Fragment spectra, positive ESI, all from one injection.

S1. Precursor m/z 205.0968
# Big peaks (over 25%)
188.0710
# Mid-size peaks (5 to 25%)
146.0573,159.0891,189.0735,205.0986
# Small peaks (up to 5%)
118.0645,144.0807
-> Tryptophan, C11H12N2O2, [M+H]+, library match (level 2). SMILES NC(Cc1c[nH]c2ccccc12)C(=O)O The isomer O=C(O)CNCc1c[nH]c2ccccc12 fits about as well. Elutes at 1.2 min.

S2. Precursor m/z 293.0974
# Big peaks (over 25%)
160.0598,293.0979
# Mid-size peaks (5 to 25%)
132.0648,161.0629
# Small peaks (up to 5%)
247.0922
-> Best structure, with high confidence: EDTA, O=C(O)CN(CCN(CC(=O)O)CC(=O)O)CC(=O)O (C10H16N2O8, [M+H]+). Confidence 0.94. Elutes at 0.3 min.
Chance of each structure for C10H16N2O8 [M+H]+: EDTA, O=C(O)CN(CCN(CC(=O)O)CC(=O)O)CC(=O)O, p=0.94 | other, p=0.06

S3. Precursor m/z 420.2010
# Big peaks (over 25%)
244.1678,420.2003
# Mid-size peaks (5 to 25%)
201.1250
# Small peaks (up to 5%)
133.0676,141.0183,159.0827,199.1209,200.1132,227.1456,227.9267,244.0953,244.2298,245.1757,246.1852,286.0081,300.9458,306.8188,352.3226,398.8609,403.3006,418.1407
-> Ion C22H30NO7+, likely [M+H]+ of C22H29NO7; structure open. Confidence 0.92. Elutes at 2.1 min.
Chance of each structure for C22H29NO7 [M+H]+: O=C(O)C1OC(Oc2ccc3c(c2)C24CCCCC2C(C3)NCC4)C(O)C(O)C1O, p=0.51 | O=C(O)C1OC(Oc2ccc3c(c2)C24CCNC(CC2)CC4CC3)C(O)C(O)C1O, p=0.06 | other, p=0.43

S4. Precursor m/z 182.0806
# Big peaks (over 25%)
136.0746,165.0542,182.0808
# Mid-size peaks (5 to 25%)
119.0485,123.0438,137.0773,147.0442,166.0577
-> Level 2: Tyrosine | C9H11NO3 | [M+H]+ | NC(Cc1ccc(O)cc1)C(=O)O. Elutes at 0.4 min.

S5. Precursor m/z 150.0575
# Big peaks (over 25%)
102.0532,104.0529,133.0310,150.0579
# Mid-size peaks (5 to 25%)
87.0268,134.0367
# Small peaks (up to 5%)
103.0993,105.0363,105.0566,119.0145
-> Best structure, with high confidence: Methionine, CSCCC(N)C(=O)O (C5H11NO2S, [M+H]+). Confidence 0.91. Elutes at 0.3 min.
Chance of each structure for C5H11NO2S [M+H]+: Methionine, CSCCC(N)C(=O)O, p=0.91 | other, p=0.09

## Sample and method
Species: Homo sapiens
Acquired on: maXis
Preparation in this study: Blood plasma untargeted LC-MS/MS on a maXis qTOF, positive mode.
Time: 480 min after dosing
Treatment: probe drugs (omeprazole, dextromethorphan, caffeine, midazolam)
Clinical group: after antibiotics
Material: blood plasma
Method: LC-MS/MS positive mode maXis
Data set: INN - Drug Metabolism Blood
